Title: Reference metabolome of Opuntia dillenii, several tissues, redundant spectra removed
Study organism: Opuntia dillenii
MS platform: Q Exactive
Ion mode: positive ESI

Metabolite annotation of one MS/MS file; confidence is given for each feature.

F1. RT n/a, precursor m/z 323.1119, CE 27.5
67.0550 (8, C5H7+), 69.0706 (10, C5H9+), 81.0705 (20, C6H9+), 83.0498 (7, C5H7O+), 93.0703 (10, C7H9+), 95.0496 (7, C6H7O+), 95.0860 (13, C7H11+), 105.0701 (7, C8H9+), 109.1014 (7, C8H13+), 117.0337 (22, C8H5O+), 123.1170 (7, C9H15+), 145.0283 (55, C9H5O2+), 149.0596 (8, C9H9O2+), 177.0546 (100, C10H9O3+)
-> Ion formula C16H19O7+; adduct and structure open. Confidence 1.00.

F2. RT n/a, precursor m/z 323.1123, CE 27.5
69.0706 (2), 81.0704 (3), 83.0497 (4), 89.0391 (9, C7H5+), 93.0705 (2), 117.0337 (26, C8H5O+), 134.0360 (2), 135.0442 (2), 145.0284 (59, C9H5O2+), 149.0597 (10, C9H9O2+), 177.0546 (100, C10H9O3+), 178.0578 (2)
-> Ion formula C16H19O7+; adduct and structure open. Confidence 1.00.

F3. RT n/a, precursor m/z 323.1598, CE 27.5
91.0547 (2), 93.0704 (3), 124.0758 (8, C7H10NO+), 136.0756 (100, C8H10NO+), 142.0861 (10, C7H12NO2+), 152.0706 (3), 154.0861 (52, C8H12NO2+), 164.0705 (56, C9H10NO2+), 170.0815 (3), 177.0545 (2), 182.0811 (18, C9H12NO3+), 305.1502 (2), 323.1591 (4, C16H23N2O5+ precursor)
-> Ion formula C16H23N2O5+; adduct and structure open. Confidence 0.99.

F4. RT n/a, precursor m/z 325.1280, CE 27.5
91.0548 (40, C7H7+), 93.0703 (36, C7H9+), 105.0702 (24, C8H9+), 107.0857 (30, C8H11+), 119.0492 (22, C8H7O+), 133.1012 (71, C10H13+), 147.0440 (35, C9H7O2+), 157.1014 (35, C12H13+), 161.0961 (44, C11H13O+), 165.0545 (28, C9H9O3+), 175.1117 (100, C12H15O+), 179.1064 (48, C11H15O2+), 203.1064 (31, C13H15O2+), 221.1171 (32, C13H17O3+)
-> Likely formula C16H20O7 ([M+H]+, ion C16H21O7+). Confidence 0.88.

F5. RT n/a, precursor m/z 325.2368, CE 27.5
55.0549 (24, C4H7+), 67.0550 (85, C5H7+), 71.0498 (32, C4H7O+), 73.0654 (100, C4H9O+), 81.0705 (51, C6H9+), 91.0547 (49, C7H7+), 93.0703 (34, C7H9+), 95.0859 (68, C7H11+), 105.0703 (36, C8H9+), 109.1014 (47, C8H13+), 119.0857 (25, C9H11+), 133.1011 (25, C10H13+), 173.1172 (27, C9H17O3+), 275.2004 (54, C18H27O2+ (CH6O2 lost))
-> Ion formula C19H33O4+; adduct and structure open. Confidence 1.00.

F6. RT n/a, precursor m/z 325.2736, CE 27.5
55.0550 (35, C4H7+), 67.0550 (32, C5H7+), 69.0706 (84, C5H9+), 81.0705 (100, C6H9+), 83.0862 (28, C6H11+), 93.0704 (71, C7H9+), 95.0860 (84, C7H11+), 105.0702 (33, C8H9+), 107.0858 (39, C8H11+), 109.1014 (50, C8H13+), 111.0808 (37, C7H11O+), 121.1015 (33, C9H13+), 123.1170 (41, C9H15+), 325.2738 (32, C20H37O3+ precursor)
-> Ion formula C20H37O3+; adduct and structure open. Confidence 1.00.

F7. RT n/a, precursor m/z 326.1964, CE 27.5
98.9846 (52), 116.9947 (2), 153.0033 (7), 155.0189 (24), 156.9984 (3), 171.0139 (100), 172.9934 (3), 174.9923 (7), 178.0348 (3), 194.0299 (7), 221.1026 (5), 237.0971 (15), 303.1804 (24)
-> No annotation.

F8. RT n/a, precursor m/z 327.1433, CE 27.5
69.0342 (40, C4H5O+), 81.0705 (29, C6H9+), 83.0498 (27, C5H7O+), 93.0703 (85, C7H9+), 95.0860 (44, C7H11+), 98.9846 (56), 111.0808 (32, C7H11O+), 139.0753 (39, C8H11O2+), 151.1117 (26, C10H15O+), 177.1273 (31, C12H17O+), 195.1378 (54, C12H19O2+), 241.1432 (100, C13H21O4+ (C3H2O3 lost)), 309.1330 (57, C16H21O6+ (H2O lost)), 327.1439 (50, C16H23O7+ precursor)
-> Tentative composition C16H23O7+. Confidence 0.78.

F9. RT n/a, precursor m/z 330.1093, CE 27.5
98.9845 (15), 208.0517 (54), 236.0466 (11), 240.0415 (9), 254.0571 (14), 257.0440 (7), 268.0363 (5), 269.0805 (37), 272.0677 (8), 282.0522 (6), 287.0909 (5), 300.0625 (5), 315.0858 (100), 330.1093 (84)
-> No annotation.

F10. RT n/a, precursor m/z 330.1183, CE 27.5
94.0655 (5, C6H8N+), 98.9846 (4), 106.0653 (2), 122.0602 (5, C7H8NO+), 150.0549 (100, C8H8NO2+), 151.0589 (3), 168.0654 (33, C8H10NO3+)
-> Ion formula C14H20NO8+; adduct and structure open. Confidence 0.99.

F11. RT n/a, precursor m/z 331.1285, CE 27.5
69.0706 (4, C5H9+), 94.0656 (15, C6H8N+), 98.9846 (21), 110.0604 (4, C6H8NO+), 122.0601 (27, C7H8NO+), 140.0704 (35, C7H10NO2+), 144.0443 (8, C9H6NO+), 146.0598 (15, C9H8NO+), 148.0755 (6, C9H10NO+), 169.0759 (7, C11H9N2+), 172.0392 (27, C10H6NO2+), 190.0497 (100, C10H8NO3+), 192.0653 (8, C10H10NO3+), 331.1282 (9, C17H19N2O5+ precursor)
-> Tentative composition C17H19N2O5+. Confidence 0.51.

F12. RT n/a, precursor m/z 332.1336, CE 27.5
61.0292 (9, C2H5O2+), 69.0342 (18, C4H5O+), 72.0815 (26), 81.0341 (10, C5H5O+), 85.0290 (100, C4H5O2+), 86.0969 (48), 97.0288 (29, C5H5O2+), 98.9846 (58), 107.0494 (33, C7H7O+), 127.0390 (27, C6H7O3+), 145.0495 (40, C6H9O4+), 153.0544 (13, C8H9O3+), 180.0866 (13, C6H14NO5+), 185.1646 (12)
-> Ion formula C14H22NO8+; adduct and structure open. Confidence 1.00.

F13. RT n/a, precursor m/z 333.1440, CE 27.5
79.0548 (5, C6H7+), 92.0499 (5, C6H6N+), 96.0811 (13, C6H10N+), 124.0757 (8, C7H10NO+), 126.0914 (15, C7H12NO+), 138.0547 (7, C7H8NO2+), 152.0704 (100, C8H10NO2+), 162.0548 (34, C9H8NO2+), 166.0498 (75, C8H8NO3+), 180.0654 (24, C9H10NO3+), 208.0602 (67, C10H10NO4+), 287.1389 (7, C16H19N2O3+ (CH2O2 lost)), 315.1335 (7, C17H19N2O4+ (H2O lost)), 333.1441 (25, C17H21N2O5+ precursor)
-> Likely formula C17H20N2O5 ([M+H]+, ion C17H21N2O5+). Confidence 0.81.

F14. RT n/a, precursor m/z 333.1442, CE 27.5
98.9845 (22), 134.0601 (16, C8H8NO+), 152.0706 (16, C8H10NO2+), 166.0864 (16, C9H12NO2+), 169.0129 (35, C7H5O5+), 199.1230 (19, C13H15N2+), 227.1177 (100, C14H15N2O+), 245.1278 (25, C14H17N2O2+ (C3H4O3 lost)), 269.1282 (24, C16H17N2O2+ (CH2O2 + H2O lost)), 287.1386 (69, C16H19N2O3+ (CH2O2 lost)), 305.1494 (43, C16H21N2O4+ (CO lost)), 315.1330 (24), 318.0366 (33), 333.1431 (17, C17H21N2O5+ precursor)
-> Likely formula C17H20N2O5 ([M+H]+, ion C17H21N2O5+). Confidence 0.83.

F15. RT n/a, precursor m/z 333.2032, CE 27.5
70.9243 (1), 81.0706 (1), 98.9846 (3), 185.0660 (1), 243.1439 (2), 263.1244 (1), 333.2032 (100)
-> Unknown.

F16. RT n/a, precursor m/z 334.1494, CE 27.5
61.0291 (3), 69.0342 (8, C4H5O+), 81.0340 (3), 85.0290 (32, C4H5O2+), 86.0969 (4), 91.0548 (12, C7H7+), 97.0287 (9, C5H5O2+), 119.0493 (8, C8H7O+), 127.0392 (5, C6H7O3+), 137.0597 (100, C8H9O2+), 145.0495 (8, C6H9O4+), 155.0700 (7, C8H11O3+), 180.0863 (3), 221.0920 (3)
-> Likely formula C14H20O8 ([M+NH4]+, ion C14H24NO8+). Likely class: Organooxygen compounds. Confidence 0.99.
Structure candidates for C14H20O8 [M+NH4]+, most likely first: 0.20 2-Hydroxy-4-(2-hydroxyethyl)phenyl-beta-D-glucopyranoside, OCCc1ccc(OC2OC(CO)C(O)C(O)C2O)c(O)c1; 0.09 Cimidahurinine, OCCc1ccc(O)c(OC2OC(CO)C(O)C(O)C2O)c1; 0.71 something else

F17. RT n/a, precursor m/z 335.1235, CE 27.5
173.0710 (33, C10H9N2O+), 229.0969 (47, C13H13N2O2+), 243.1128 (40, C14H15N2O2+ (C2H4O4 lost)), 245.0921 (55, C13H13N2O3+ (C3H6O3 lost)), 253.0967 (24, C15H13N2O2+ (CH6O4 lost)), 271.1077 (100, C15H15N2O3+ (CH2O2 + H2O lost)), 287.1021 (51, C15H15N2O4+ (CH4O2 lost)), 289.1177 (46, C15H17N2O4+ (CH2O2 lost)), 290.1017 (43), 299.1027 (39, C16H15N2O4+ (2 H2O lost)), 300.0869 (33, C16H14NO5+ (H2O + NH3 lost)), 305.1128 (24, C15H17N2O5+ (CH2O lost)), 317.1128 (45, C16H17N2O5+ (H2O lost)), 335.1233 (48, C16H19N2O6+ precursor)
-> Likely formula C16H18N2O6 ([M+H]+, ion C16H19N2O6+). Confidence 0.78.

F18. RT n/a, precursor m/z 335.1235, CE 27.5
198.0914 (12, C13H12NO+), 200.0706 (12, C12H10NO2+), 201.1021 (14, C12H13N2O+), 215.1177 (20, C13H15N2O+), 229.0970 (33, C13H13N2O2+), 243.1128 (36, C14H15N2O2+ (C2H4O4 lost)), 245.0919 (31, C13H13N2O3+ (C3H6O3 lost)), 257.0917 (12, C14H13N2O3+ (C2H6O3 lost)), 271.1076 (100, C15H15N2O3+ (CH2O2 + H2O lost)), 281.0923 (13, C16H13N2O3+ (3 H2O lost)), 287.1023 (32, C15H15N2O4+ (CH4O2 lost)), 289.1178 (15, C15H17N2O4+ (CH2O2 lost)), 299.1023 (26, C16H15N2O4+ (2 H2O lost)), 317.1129 (27, C16H17N2O5+ (H2O lost))
-> Likely formula C16H18N2O6 ([M+H]+, ion C16H19N2O6+). Confidence 0.83.

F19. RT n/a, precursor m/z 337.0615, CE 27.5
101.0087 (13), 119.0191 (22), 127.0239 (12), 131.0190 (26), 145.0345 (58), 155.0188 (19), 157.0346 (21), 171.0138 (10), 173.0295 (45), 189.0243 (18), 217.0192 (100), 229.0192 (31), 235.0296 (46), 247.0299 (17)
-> No annotation.

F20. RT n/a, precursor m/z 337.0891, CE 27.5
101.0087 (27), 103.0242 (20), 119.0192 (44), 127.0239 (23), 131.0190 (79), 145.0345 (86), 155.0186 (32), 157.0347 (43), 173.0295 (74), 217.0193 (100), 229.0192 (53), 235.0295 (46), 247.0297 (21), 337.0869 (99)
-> Unknown.

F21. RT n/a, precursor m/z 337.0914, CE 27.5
57.0343 (7, C3H5O+), 71.0135 (6, C3H3O2+), 73.0291 (16, C3H5O2+), 79.0549 (4), 85.0290 (30, C4H5O2+), 95.0496 (5, C6H7O+), 101.0238 (8, C4H5O3+), 103.0394 (8, C4H7O3+), 105.0338 (100, C7H5O+), 123.0442 (18, C7H7O2+), 131.0339 (5, C5H7O4+), 159.0287 (5, C6H7O5+), 179.0701 (6, C10H11O3+), 337.0915 (29, C16H17O8+ precursor)
-> Tentative composition C16H17O8+. Confidence 0.85.

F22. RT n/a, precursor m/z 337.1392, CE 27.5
57.0344 (9, C3H5O+), 73.0291 (16, C3H5O2+), 85.0290 (28, C4H5O2+), 101.0237 (7, C4H5O3+), 103.0394 (9, C4H7O3+), 105.0339 (100, C7H5O+), 123.0443 (17, C7H7O2+), 152.0707 (7, C8H10NO2+), 166.0499 (11, C8H8NO3+), 273.1232 (10, C15H17N2O3+ (CH2O2 + H2O lost)), 283.1075 (9, C16H15N2O3+ (3 H2O lost)), 301.1180 (15, C16H17N2O4+ (2 H2O lost)), 319.1286 (26, C16H19N2O5+ (H2O lost)), 320.1111 (10)
-> Tentative composition C16H21N2O6+. Confidence 0.82.

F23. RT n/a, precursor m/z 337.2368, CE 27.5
69.0343 (43, C4H5O+), 69.0706 (86, C5H9+), 81.0705 (100, C6H9+), 93.0703 (49, C7H9+), 95.0860 (51, C7H11+), 97.0653 (46, C6H9O+), 105.0702 (56, C8H9+), 107.0858 (70, C8H11+), 109.1014 (48, C8H13+), 123.1169 (58, C9H15+), 125.0598 (46, C7H9O2+), 133.1012 (67, C10H13+), 139.1119 (52, C9H15O+), 319.2253 (57)
-> Ion formula C20H33O4+; adduct and structure open. Confidence 1.00.

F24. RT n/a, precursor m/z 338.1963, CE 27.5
67.0549 (12, C5H7+), 69.0706 (15, C5H9+), 93.0704 (20, C7H9+), 97.0650 (10, C6H9O+), 107.0859 (15, C8H11+), 108.0447 (39, C6H6NO+), 109.0286 (21, C6H5O2+), 135.1166 (21, C10H15+), 136.0393 (87, C7H6NO2+), 137.0597 (95, C8H9O2+), 154.0498 (96, C7H8NO3+), 168.0655 (100, C8H10NO3+), 169.0497 (38, C8H9O4+), 186.0761 (42, C8H12NO4+)
-> Ion formula C18H28NO5+; adduct and structure open. Confidence 0.99.

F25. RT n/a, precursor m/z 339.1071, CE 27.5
69.0342 (9, C4H5O+), 81.0341 (15, C5H5O+), 81.0704 (3), 85.0289 (6, C4H5O2+), 89.0391 (8, C7H5+), 99.0446 (2), 109.0287 (5, C6H5O2+), 117.0337 (24, C8H5O+), 127.0390 (2), 145.0283 (55, C9H5O2+), 149.0597 (9, C9H9O2+), 177.0545 (100, C10H9O3+), 195.0650 (3), 321.0966 (17, C16H17O7+ (H2O lost))
-> Ion formula C16H19O8+; adduct and structure open. Confidence 1.00.

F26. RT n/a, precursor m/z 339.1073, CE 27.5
69.0342 (8, C4H5O+), 81.0342 (19, C5H5O+), 81.0705 (5, C6H9+), 85.0289 (7, C4H5O2+), 89.0390 (8, C7H5+), 95.0860 (5, C7H11+), 109.0287 (5, C6H5O2+), 117.0337 (26, C8H5O+), 145.0283 (59, C9H5O2+), 149.0596 (9, C9H9O2+), 177.0546 (100, C10H9O3+), 307.0967 (8), 311.1274 (5), 321.0961 (20)
-> Ion formula C16H19O8+; adduct and structure open. Confidence 1.00.

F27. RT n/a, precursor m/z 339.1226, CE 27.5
81.0705 (23, C6H9+), 117.0337 (24, C8H5O+), 145.0283 (57, C9H5O2+), 177.0546 (100, C10H9O3+), 219.0802 (27, C16H11O+), 235.0752 (22, C16H11O2+), 236.0829 (17, C16H12O2+•), 247.0755 (22, C17H11O2+ (C3H8O3 lost)), 251.1066 (26, C17H15O2+ (C3H4O3 lost)), 264.0779 (34, C17H12O3+•), 279.1015 (25, C18H15O3+ (C2H4O2 lost)), 307.0961 (53, C19H15O4+ (CH4O lost)), 311.1275 (41, C19H19O4+ (CO lost)), 339.1227 (93, C20H19O5+ precursor)
-> Ion formula C20H19O5+; adduct and structure open. Confidence 1.00.

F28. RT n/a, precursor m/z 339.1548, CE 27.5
81.0341 (12, C5H5O+), 110.0602 (14, C6H8NO+), 117.0336 (25, C8H5O+), 122.0601 (19, C7H8NO+), 124.0757 (11, C7H10NO+), 136.0756 (54, C8H10NO+), 145.0283 (57, C9H5O2+), 150.0546 (10, C8H8NO2+), 152.0705 (61, C8H10NO2+), 164.0704 (60, C9H10NO2+), 170.0811 (10, C8H12NO3+), 177.0545 (100, C10H9O3+), 182.0811 (18, C9H12NO3+), 303.1333 (24)
-> Best formula C16H22N2O6 as [M+H]+; not identified further.

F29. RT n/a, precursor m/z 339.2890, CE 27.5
55.0550 (43, C4H7+), 57.0343 (20, C3H5O+), 57.0707 (19, C4H9+), 67.0550 (30, C5H7+), 69.0706 (52, C5H9+), 79.0548 (14, C6H7+), 81.0705 (34, C6H9+), 83.0861 (33, C6H11+), 93.0704 (16, C7H9+), 95.0859 (35, C7H11+), 97.1016 (20, C7H13+), 121.1014 (15, C9H13+), 135.1164 (14, C10H15+), 339.2891 (100, C21H39O3+ precursor)
-> Likely formula C21H40O4 ([M+H-H2O]+, ion C21H39O3+). Confidence 0.98.

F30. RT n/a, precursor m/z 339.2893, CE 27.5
55.0551 (47, C4H7+), 57.0344 (21, C3H5O+), 57.0708 (18, C4H9+), 67.0551 (27, C5H7+), 69.0706 (60, C5H9+), 79.0549 (13, C6H7+), 81.0705 (37, C6H9+), 83.0862 (37, C6H11+), 93.0703 (15, C7H9+), 95.0860 (32, C7H11+), 97.1015 (19, C7H13+), 109.1014 (13, C8H13+), 121.1014 (12, C9H13+), 339.2892 (100, C21H39O3+ precursor)
-> Likely formula C21H40O4 ([M+H-H2O]+, ion C21H39O3+). Confidence 0.98.

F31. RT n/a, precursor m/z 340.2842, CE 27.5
55.0551 (18, C4H7+), 60.0452 (29, C2H6NO+), 67.0550 (9, C5H7+), 69.0706 (25, C5H9+), 81.0705 (13, C6H9+), 83.0861 (16, C6H11+), 95.0860 (12, C7H11+), 97.1014 (8, C7H13+), 109.1012 (7, C8H13+), 114.1280 (9, C7H16N+), 182.1540 (5, C11H20NO+), 280.2630 (10, C18H34NO+ (C2H4O2 lost)), 298.2739 (14, C18H36NO2+ (C2H2O lost)), 340.2845 (100, C20H38NO3+ precursor)
-> Ion formula C20H38NO3+; adduct and structure open. Confidence 0.99.

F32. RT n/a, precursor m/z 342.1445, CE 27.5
68.0502 (5, C4H6N+), 84.0450 (24, C4H6NO+), 129.0701 (7, C10H9+), 134.0601 (21, C8H8NO+), 135.0679 (17, C8H9NO+•), 136.0758 (6, C8H10NO+), 153.0657 (7, C7H9N2O2+), 174.0914 (19, C11H12NO+), 179.0814 (10, C9H11N2O2+), 186.0913 (13, C12H12NO+), 207.0765 (15, C10H11N2O3+), 213.1025 (7, C13H13N2O+), 324.1332 (5), 342.1445 (100, C18H20N3O4+ precursor)
-> Likely formula C18H19N3O4 ([M+H]+, ion C18H20N3O4+). Confidence 0.88.

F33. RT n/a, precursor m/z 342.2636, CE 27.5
55.0550 (37, C4H7+), 67.0549 (44, C5H7+), 69.0708 (58, C5H9+), 79.0549 (33, C6H7+), 81.0705 (100, C6H9+), 91.0549 (33, C7H7+), 95.0861 (49, C7H11+), 107.0497 (39, C7H7O+), 107.0857 (40, C8H11+), 121.1011 (34, C9H13+), 275.2015 (78, C18H27O2+ (CH9NO2 lost)), 293.2110 (50, C18H29O3+ (CH7NO lost)), 307.2259 (55), 342.2667 (35, C19H36NO4+ precursor)
-> Likely formula C19H32O4 ([M+NH4]+, ion C19H36NO4+). Confidence 0.95.
